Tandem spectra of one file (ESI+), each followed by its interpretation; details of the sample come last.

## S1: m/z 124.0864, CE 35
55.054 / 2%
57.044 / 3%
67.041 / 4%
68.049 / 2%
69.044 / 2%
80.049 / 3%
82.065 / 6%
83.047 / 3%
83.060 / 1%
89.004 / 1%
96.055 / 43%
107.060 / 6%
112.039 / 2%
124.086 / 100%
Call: Ion formula C6H10N3+; adduct and structure open. Elutes at 257 s.
Assigned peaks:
124.086 precursor
107.060 C6H7N2+
96.055 C4H6N3+
82.065 C5H8N+
80.049 C5H6N+
68.049 C4H6N+
57.044 C2H5N2+

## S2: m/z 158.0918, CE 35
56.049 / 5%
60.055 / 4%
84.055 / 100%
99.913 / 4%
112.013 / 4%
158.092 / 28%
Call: Ion formula C6H12N3O2+; adduct and structure open. Elutes at 258 s.
Assigned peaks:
158.092 precursor
84.055 C3H6N3+
56.049 C3H6N+

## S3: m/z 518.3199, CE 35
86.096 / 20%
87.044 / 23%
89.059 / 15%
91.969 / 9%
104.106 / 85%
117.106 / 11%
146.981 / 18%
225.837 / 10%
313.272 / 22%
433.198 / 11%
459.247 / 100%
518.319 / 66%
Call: C24H50NO7P, seen as [M+Na]+: LPC 16:0. The spectrum gives chain length, not branching or attachment site. (lysophosphatidylcholine). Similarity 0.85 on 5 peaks. Elutes at 258 s.
Assigned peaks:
518.319 precursor
459.247 C21H41NaO7P+
313.272 C19H37O3+
146.981 C2H5NaO4P+
104.106 C5H14NO+
86.096 C5H12N+

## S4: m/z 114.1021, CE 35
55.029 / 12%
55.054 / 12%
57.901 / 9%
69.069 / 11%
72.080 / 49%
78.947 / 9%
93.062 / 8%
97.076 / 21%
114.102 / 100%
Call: Likely formula C5H11N3 ([M+H]+, ion C5H12N3+). Elutes at 259 s.
Assigned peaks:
114.102 precursor
97.076 C5H9N2+
72.080 C4H10N+
55.054 C4H7+
55.029 C2H3N2+
Ranked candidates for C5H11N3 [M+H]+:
2-but-3-enylguanidine, C=CCCN=C(N)N 5%
pyrrolidine-1-carboximidamide, N=C(N)N1CCCC1 5%
4,5,6,7-tetrahydro-1H-1,3-diazepin-2-amine, NC1=NCCCCN1 3%
none of these 87%

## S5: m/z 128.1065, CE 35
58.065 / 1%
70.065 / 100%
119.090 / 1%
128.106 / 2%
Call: Ion formula C7H14NO+; adduct and structure open. Elutes at 260 s.
Assigned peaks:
128.106 precursor
70.065 C4H8N+
Ranked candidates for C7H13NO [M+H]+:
4-(azetidin-1-yl)butan-2-one, CC(=O)CCN1CCC1 26%
none of these 74%

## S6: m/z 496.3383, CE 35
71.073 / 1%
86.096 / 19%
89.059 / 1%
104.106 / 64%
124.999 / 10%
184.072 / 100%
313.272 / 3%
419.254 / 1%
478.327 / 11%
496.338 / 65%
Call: LPC 16:0, C24H50NO7P, [M+H]+; lysophosphatidylcholine by its class-specific fragments. The spectrum gives chain length, not branching or attachment site. Elutes at 262 s.
Assigned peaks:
496.338 precursor
478.327 C24H49NO6P+
184.072 C5H15NO4P+
124.999 C2H6O4P+
104.106 C5H14NO+
86.096 C5H12N+

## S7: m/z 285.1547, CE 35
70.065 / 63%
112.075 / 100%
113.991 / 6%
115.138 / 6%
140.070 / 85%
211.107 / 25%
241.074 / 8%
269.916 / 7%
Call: Likely formula C12H20N4O4 ([M+H]+, ion C12H21N4O4+). Elutes at 265 s.
Assigned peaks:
211.107 C10H15N2O3+
140.070 C7H10NO2+
112.075 C6H10NO+
70.065 C4H8N+
Ranked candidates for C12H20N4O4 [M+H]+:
CC(=O)N1CCCC1C(=O)NC(C)C(=O)NCC(N)=O (in silico) 23%
none of these 77%

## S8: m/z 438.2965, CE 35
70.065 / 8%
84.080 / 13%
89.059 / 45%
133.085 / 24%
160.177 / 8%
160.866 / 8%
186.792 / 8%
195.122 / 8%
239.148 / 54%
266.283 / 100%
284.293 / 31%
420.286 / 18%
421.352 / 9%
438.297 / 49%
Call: [M+H]+ of LPE O-16:1, C21H44NO6P. Elutes at 268 s.
Assigned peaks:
438.297 precursor
420.286 C21H43NO5P+
284.293 C18H38NO+
266.283 C18H36N+
84.080 C5H10N+
70.065 C4H8N+

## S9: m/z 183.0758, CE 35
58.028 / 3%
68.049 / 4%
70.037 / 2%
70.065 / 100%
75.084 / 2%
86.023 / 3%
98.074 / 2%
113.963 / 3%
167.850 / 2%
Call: Likely formula C8H10N2O3 ([M+H]+, ion C8H11N2O3+). Elutes at 269 s.
Assigned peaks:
70.065 C4H8N+
Ranked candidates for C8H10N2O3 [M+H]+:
2-[(2S)-pyrrolidin-2-yl]-1,3-oxazole-4-carboxylic acid, O=C(O)c1coc(C2CCCN2)n1 25%
none of these 75%

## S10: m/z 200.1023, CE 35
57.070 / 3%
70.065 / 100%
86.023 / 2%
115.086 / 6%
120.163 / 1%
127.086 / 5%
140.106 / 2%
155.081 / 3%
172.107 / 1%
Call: Likely formula C8H13N3O3 ([M+H]+, ion C8H14N3O3+). Likely class: Carboxylic acids and derivatives. Elutes at 269 s.
Assigned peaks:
127.086 C6H11N2O+
115.086 C5H11N2O+
70.065 C4H8N+
Ranked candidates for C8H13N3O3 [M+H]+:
1-(2-formamidoacetyl)pyrrolidine-2-carboxamide, NC(=O)C1CCCN1C(=O)CNC=O 42%
none of these 58%

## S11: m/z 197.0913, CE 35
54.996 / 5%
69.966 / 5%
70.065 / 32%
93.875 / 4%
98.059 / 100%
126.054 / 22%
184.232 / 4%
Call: Ion formula C9H13N2O3+; adduct and structure open. Elutes at 270 s.
Assigned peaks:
126.054 C6H8NO2+
98.059 C5H8NO+
70.065 C4H8N+
Ranked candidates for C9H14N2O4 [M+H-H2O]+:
2-[[2-(2-oxopyrrolidin-1-yl)acetyl]amino]propanoic acid, CC(NC(=O)CN1CCCC1=O)C(=O)O 23%
none of these 77%

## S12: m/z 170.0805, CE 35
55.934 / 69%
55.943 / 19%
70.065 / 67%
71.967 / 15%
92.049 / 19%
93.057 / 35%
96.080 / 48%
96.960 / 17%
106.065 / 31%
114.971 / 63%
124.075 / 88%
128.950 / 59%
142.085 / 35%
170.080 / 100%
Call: Ion formula C8H12NO3+; adduct and structure open. Elutes at 271 s.
Assigned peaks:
170.080 precursor
142.085 C7H12NO2+
124.075 C7H10NO+
106.065 C7H8N+
96.080 C6H10N+
93.057 C6H7N+•
92.049 C6H6N+
70.065 C4H8N+

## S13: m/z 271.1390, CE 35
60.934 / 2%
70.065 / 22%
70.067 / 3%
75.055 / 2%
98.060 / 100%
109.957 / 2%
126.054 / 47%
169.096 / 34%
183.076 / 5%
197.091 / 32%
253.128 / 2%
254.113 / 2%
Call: Likely formula C11H18N4O4 ([M+H]+, ion C11H19N4O4+). Likely class: Carboxylic acids and derivatives. Elutes at 272 s.
Assigned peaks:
197.091 C9H13N2O3+
183.076 C8H11N2O3+
169.096 C8H13N2O2+
126.054 C6H8NO2+
98.060 C5H8NO+
70.065 C4H8N+
Ranked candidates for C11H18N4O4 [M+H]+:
CC(NC(=O)C1CCCN1C=O)C(=O)NCC(N)=O (in silico) 15%
none of these 85%

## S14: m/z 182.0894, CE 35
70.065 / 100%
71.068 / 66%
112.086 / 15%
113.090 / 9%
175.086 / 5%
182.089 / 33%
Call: Likely formula C6H13N3O2 ([M+Na]+, ion C6H13N3NaO2+). This ion alone may not settle the call. Elutes at 273 s.
Assigned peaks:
182.089 precursor
112.086 C5H10N3+
70.065 C4H8N+

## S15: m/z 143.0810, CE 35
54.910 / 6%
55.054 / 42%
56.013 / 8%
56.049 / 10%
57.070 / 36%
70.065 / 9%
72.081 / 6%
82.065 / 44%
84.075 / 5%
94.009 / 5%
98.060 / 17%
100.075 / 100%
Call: Ion formula C6H11N2O2+; adduct and structure open. Elutes at 273 s.
Assigned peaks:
100.075 C5H10NO+
98.060 C5H8NO+
82.065 C5H8N+
72.081 C4H10N+
70.065 C4H8N+
57.070 C4H9+
56.049 C3H6N+
56.013 C2H2NO+
55.054 C4H7+

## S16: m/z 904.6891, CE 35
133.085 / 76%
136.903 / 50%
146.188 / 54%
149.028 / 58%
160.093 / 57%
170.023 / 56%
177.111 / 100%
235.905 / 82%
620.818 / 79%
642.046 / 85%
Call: No annotation. Elutes at 273 s.

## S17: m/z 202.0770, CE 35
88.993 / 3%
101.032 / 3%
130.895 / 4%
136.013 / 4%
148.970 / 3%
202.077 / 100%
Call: Unknown. Elutes at 274 s.

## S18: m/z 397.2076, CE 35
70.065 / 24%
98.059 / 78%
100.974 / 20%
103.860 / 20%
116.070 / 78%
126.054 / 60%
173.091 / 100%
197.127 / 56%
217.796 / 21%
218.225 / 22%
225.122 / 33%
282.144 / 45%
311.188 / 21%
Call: Likely formula C18H28N4O6 ([M+H]+, ion C18H29N4O6+). Likely class: Polypeptides. Elutes at 275 s.
Assigned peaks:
282.144 C13H20N3O4+
225.122 C11H17N2O3+
197.127 C10H17N2O2+
173.091 C7H13N2O3+
126.054 C6H8NO2+
116.070 C5H10NO2+
98.059 C5H8NO+
70.065 C4H8N+
Ranked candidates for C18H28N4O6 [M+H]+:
CC(C)C(NC(=O)C1CCCN1C=O)C(=O)NCC(=O)N1CCCC1C(=O)O (in silico) 20%
none of these 80%

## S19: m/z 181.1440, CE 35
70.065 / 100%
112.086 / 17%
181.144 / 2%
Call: Ion formula C9H17N4+; adduct and structure open. Elutes at 276 s.
Assigned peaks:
181.144 precursor
112.086 C5H10N3+
70.065 C4H8N+

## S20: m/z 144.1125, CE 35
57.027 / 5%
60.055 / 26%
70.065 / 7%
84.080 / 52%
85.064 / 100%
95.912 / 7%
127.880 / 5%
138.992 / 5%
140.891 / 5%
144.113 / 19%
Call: Likely formula C6H13N3O ([M+H]+, ion C6H14N3O+). Elutes at 276 s.
Assigned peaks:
144.113 precursor
85.064 C5H9O+
84.080 C5H10N+
70.065 C4H8N+
Ranked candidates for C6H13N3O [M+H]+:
2-(4-oxopentyl)guanidine, CC(=O)CCCN=C(N)N 28%
none of these 72%

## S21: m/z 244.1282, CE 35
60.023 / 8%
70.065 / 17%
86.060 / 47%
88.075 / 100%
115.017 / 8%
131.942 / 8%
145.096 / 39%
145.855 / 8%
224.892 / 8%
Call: Ion formula C10H18N3O4+; adduct and structure open. Elutes at 279 s.
Assigned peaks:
145.096 C6H13N2O2+
88.075 C4H10NO+
86.060 C4H8NO+
70.065 C4H8N+
Ranked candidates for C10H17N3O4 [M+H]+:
CC(=O)NCC(=O)NCC(=O)N1CCOCC1 (in silico) 14%
none of these 86%

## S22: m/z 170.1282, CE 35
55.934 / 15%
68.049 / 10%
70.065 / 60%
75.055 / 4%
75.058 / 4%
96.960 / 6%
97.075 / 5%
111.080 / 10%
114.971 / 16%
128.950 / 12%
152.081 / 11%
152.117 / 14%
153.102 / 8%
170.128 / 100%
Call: Ion formula C8H16N3O+; adduct and structure open. Elutes at 280 s.
Assigned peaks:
170.128 precursor
153.102 C8H13N2O+
152.117 C8H14N3+
111.080 C7H11O+
97.075 C5H9N2+
75.055 C2H7N2O+
70.065 C4H8N+
68.049 C4H6N+
Ranked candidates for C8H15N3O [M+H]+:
CC(=O)CC1CCCN1C(=N)N (in silico) 13%
none of these 87%

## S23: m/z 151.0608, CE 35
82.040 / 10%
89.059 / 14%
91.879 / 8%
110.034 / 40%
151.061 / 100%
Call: Ion formula C6H7N4O+; adduct and structure open. Elutes at 280 s.
Assigned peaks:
151.061 precursor
110.034 C4H4N3O+
82.040 C3H4N3+

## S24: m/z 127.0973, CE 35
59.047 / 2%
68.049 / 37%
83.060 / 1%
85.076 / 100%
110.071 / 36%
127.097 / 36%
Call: Likely formula C5H10N4 ([M+H]+, ion C5H11N4+). Likely class: Organonitrogen compounds. Elutes at 281 s.
Assigned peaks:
127.097 precursor
110.071 C5H8N3+
85.076 C4H9N2+
68.049 C4H6N+
Ranked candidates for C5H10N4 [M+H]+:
2-(3-cyanopropyl)guanidine, N#CCCCN=C(N)N 49%
5,6-dihydro-1H-pyridazine-2-carboximidamide, N=C(N)N1C=CCCN1 4%
none of these 47%

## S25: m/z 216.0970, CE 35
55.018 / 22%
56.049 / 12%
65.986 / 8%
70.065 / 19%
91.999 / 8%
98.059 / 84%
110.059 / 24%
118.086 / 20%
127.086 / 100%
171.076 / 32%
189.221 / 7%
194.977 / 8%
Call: Likely formula C8H13N3O4 ([M+H]+, ion C8H14N3O4+). Elutes at 282 s.
Assigned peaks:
171.076 C7H11N2O3+
127.086 C6H11N2O+
118.086 C5H12NO2+
110.059 C6H8NO+
98.059 C5H8NO+
70.065 C4H8N+
56.049 C3H6N+
55.018 C3H3O+

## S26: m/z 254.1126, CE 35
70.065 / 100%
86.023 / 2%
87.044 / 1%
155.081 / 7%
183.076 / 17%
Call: Ion formula C11H16N3O4+; adduct and structure open. Likely class: Carboxylic acids and derivatives. Elutes at 287 s.
Assigned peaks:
183.076 C8H11N2O3+
155.081 C7H11N2O2+
70.065 C4H8N+

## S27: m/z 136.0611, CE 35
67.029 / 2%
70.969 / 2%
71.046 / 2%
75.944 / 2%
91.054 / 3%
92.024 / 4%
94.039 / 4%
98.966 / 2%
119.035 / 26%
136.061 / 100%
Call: Ion formula C5H6N5+; adduct and structure open. Likely class: Imidazopyrimidines. Elutes at 287 s.
Assigned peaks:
136.061 precursor
119.035 C5H3N4+
94.039 C4H4N3+
92.024 C4H2N3+
67.029 C3H3N2+

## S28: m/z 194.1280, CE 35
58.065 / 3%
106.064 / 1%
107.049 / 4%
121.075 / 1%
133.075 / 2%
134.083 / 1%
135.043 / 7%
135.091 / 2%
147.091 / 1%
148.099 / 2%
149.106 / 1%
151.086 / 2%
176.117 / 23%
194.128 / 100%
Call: Ion formula C10H16N3O+; adduct and structure open. Elutes at 288 s.
Assigned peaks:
194.128 precursor
176.117 C10H14N3+
151.086 C8H11N2O+
149.106 C9H13N2+
147.091 C9H11N2+
135.091 C8H11N2+
133.075 C8H9N2+
121.075 C7H9N2+
107.049 C7H7O+
106.064 C7H8N+
58.065 C3H8N+

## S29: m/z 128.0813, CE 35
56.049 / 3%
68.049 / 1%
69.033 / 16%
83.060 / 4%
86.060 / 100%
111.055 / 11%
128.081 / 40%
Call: Ion formula C5H10N3O+; adduct and structure open. Elutes at 291 s.
Assigned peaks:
128.081 precursor
111.055 C5H7N2O+
86.060 C4H8NO+
83.060 C4H7N2+
69.033 C4H5O+
Ranked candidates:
4-guanidinobutanoic acid, NC(N)=NCCCC(=O)O as [M+H-H2O]+ 7%
NC1=NCCCC(=O)N1 as [M+H]+ (in silico) 4%
none of these 89%

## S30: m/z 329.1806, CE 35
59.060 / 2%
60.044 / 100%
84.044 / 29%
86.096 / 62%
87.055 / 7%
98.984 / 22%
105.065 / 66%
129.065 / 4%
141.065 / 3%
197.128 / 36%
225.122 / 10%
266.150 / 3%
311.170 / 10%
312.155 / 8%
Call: Likely formula C14H24N4O5 ([M+H]+, ion C14H25N4O5+). Elutes at 292 s.
Assigned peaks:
312.155 C14H22N3O5+
311.170 C14H23N4O4+
225.122 C11H17N2O3+
197.128 C10H17N2O2+
105.065 C3H9N2O2+
87.055 C3H7N2O+
86.096 C5H12N+
84.044 C4H6NO+
60.044 C2H6NO+
Ranked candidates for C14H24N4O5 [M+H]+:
CC(C)CC(NC(=O)C1CCC(=O)N1)C(=O)NC(CO)C(N)=O (in silico) 15%
none of these 85%

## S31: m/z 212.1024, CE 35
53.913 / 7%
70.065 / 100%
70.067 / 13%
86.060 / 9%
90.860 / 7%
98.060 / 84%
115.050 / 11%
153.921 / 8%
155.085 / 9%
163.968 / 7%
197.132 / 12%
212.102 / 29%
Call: Ion formula C9H14N3O3+; adduct and structure open. Elutes at 294 s.
Assigned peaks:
212.102 precursor
115.050 C4H7N2O2+
98.060 C5H8NO+
86.060 C4H8NO+
70.065 C4H8N+

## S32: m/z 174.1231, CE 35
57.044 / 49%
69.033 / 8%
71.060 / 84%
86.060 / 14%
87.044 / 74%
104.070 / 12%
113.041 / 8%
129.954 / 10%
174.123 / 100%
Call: Likely formula C7H15N3O2 ([M+H]+, ion C7H16N3O2+). Likely class: Carboxylic acids and derivatives. Elutes at 295 s.
Assigned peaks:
174.123 precursor
104.070 C4H10NO2+
87.044 C4H7O2+
86.060 C4H8NO+
71.060 C3H7N2+
69.033 C4H5O+
57.044 C2H5N2+
Ranked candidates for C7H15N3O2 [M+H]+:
CN=C(NC)NCCCC(=O)O (in silico) 21%
none of these 79%

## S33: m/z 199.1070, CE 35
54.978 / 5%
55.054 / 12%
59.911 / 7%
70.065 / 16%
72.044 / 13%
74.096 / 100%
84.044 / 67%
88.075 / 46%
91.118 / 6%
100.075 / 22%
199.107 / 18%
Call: Ion formula C9H15N2O3+; adduct and structure open. Elutes at 296 s.
Assigned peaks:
199.107 precursor
100.075 C5H10NO+
88.075 C4H10NO+
84.044 C4H6NO+
74.096 C4H12N+
72.044 C3H6NO+
70.065 C4H8N+
55.054 C4H7+
Ranked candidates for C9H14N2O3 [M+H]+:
5-(morpholine-4-carbonyl)pyrrolidin-2-one, O=C1CCC(C(=O)N2CCOCC2)N1 46%
5-(oxazinane-2-carbonyl)pyrrolidin-2-one, O=C1CCC(C(=O)N2CCCCO2)N1 6%
none of these 48%

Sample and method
Organism or sample type: Homo sapiens
Instrument: Obitrap ID-X Tribrid
Material: tibial bone
Decomposition stage: Fresh
Clinical group: deceased body donor
Time: 2-10 days (fresh, pre-placement)
Method: HILIC, positive ESI, metabolomics
Dataset: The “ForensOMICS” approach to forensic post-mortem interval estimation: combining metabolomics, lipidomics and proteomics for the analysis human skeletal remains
